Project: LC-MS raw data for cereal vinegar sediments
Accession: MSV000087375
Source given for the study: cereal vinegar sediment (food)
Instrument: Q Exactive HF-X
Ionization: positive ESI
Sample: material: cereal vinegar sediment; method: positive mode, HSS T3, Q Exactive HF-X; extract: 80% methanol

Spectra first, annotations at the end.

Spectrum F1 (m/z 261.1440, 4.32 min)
[70.0660,7][C4H8N+] [84.0451,7][C4H6NO+]
[86.0972,9][C5H12N+] [98.0972,11][C6H12N+]
[120.0818,5][C8H10N+] [130.0504,10][C5H8NO3+]
[144.1025,100][C7H14NO2+] [215.1398,12][C10H19N2O3+ (loss of CH2O2)]
[216.1230,9] [244.1194,5][C11H18NO5+ (loss of NH3)]
Spectrum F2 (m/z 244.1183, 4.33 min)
[70.0660,66][C4H8N+] [84.0452,32][C4H6NO+]
[97.0292,63][C5H5O2+] [113.0353,35]
[128.0712,39][C6H10NO2+] [130.0505,100][C5H8NO3+]
[142.0506,30][C6H8NO3+] [158.0932,97]
[180.0661,46][C9H10NO3+ (loss of C2H8O2)] [226.0716,53]
Spectrum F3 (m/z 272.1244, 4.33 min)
[70.0660,100][C4H8N+] [72.0816,10][C4H10N+]
[111.0923,9][C6H11N2+] [140.0709,11][C7H10NO2+]
[169.1342,73][C9H17N2O+] [183.1136,19][C9H15N2O2+ (loss of C2H3NO3)]
[197.1292,19][C10H17N2O2+ (loss of CHNO3)] [226.0901,9]
[254.1047,8] [272.1253,69][C11H18N3O5+ precursor]
Spectrum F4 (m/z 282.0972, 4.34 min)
[70.0660,10][C4H8N+] [121.0654,100][C8H9O+]
[144.0661,7][C6H10NO3+] [150.0919,12][C9H12NO+]
[162.0766,15][C6H12NO4+] [162.0920,4][C10H12NO+]
[236.0930,5][C12H14NO4+ (loss of CH2O2)] [264.1239,11]
[282.0986,17][C13H16NO6+ precursor]
Spectrum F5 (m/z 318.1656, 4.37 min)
[72.0816,100][C4H10N+] [102.0559,6][C4H8NO2+]
[130.0505,9][C5H8NO3+] [143.1185,77][C7H15N2O+]
[148.0610,62][C5H10NO4+] [171.1135,39][C8H15N2O2+]
[201.0878,8][C8H13N2O4+] [219.0985,72][C8H15N2O5+ (loss of C5H9NO)]
[272.1072,10] [300.1449,13]
Spectrum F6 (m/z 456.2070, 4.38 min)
[85.0291,15][C4H5O2+] [132.1023,14][C6H14NO2+]
[144.1025,55][C7H14NO2+] [210.1128,12][C11H16NO3+]
[230.1393,21][C11H20NO4+] [234.0982,19][C9H16NO6+]
[248.1503,15][C11H22NO5+] [258.1344,62][C12H20NO5+]
[276.1454,100][C12H22NO6+] [438.2048,16]
Spectrum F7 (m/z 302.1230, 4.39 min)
[85.0291,14][C4H5O2+] [116.0712,13][C5H10NO2+]
[122.0606,72][C7H8NO+] [128.0712,14][C6H10NO2+]
[140.0712,100][C7H10NO2+] [224.0921,19][C11H14NO4+ (loss of C2H6O3)]
[256.1178,52] [284.1129,36]
[284.1472,48] [302.1248,50][C13H20NO7+ precursor]
Spectrum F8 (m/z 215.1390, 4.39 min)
[70.0659,100][C4H8N+] [137.0711,13][C7H9N2O+ (loss of C3H10O2)]
[169.1341,3] [179.0816,8]
[197.0950,4] [215.1407,30][C10H19N2O3+ precursor]

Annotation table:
F1 (261.1440): Ion C11H21N2O5+, likely [M+H]+ of C11H20N2O5; structure open. Likely class: Carboxylic acids and derivatives.
F2 (244.1183): Ion C11H18NO5+, likely [M+H]+ of C11H17NO5; structure open. Likely class: Carboxylic acids and derivatives.
F3 (272.1244): Ion C11H18N3O5+, likely [M+H]+ of C11H17N3O5; structure open.
F4 (282.0972): The ion is C13H16NO6+.
F5 (318.1656): Ion C13H24N3O6+, likely [M+H]+ of C13H23N3O6; structure open. Likely class: Polypeptides.
Possible structures for C13H23N3O6 [M+H]+ (probability): Ala-Val-Glu, CC(N)C(=O)NC(C(=O)NC(CCC(=O)O)C(=O)O)C(C)C, p=0.47; something else, p=0.53
F6 (456.2070): Ion C18H34NO12+, likely [M+H]+ of C18H33NO12; structure open.
F7 (302.1230): Ion C13H20NO7+, likely [M+H]+ of C13H19NO7; structure open.
F8 (215.1390): The ion is C10H19N2O3+. Likely class: Carboxylic acids and derivatives.
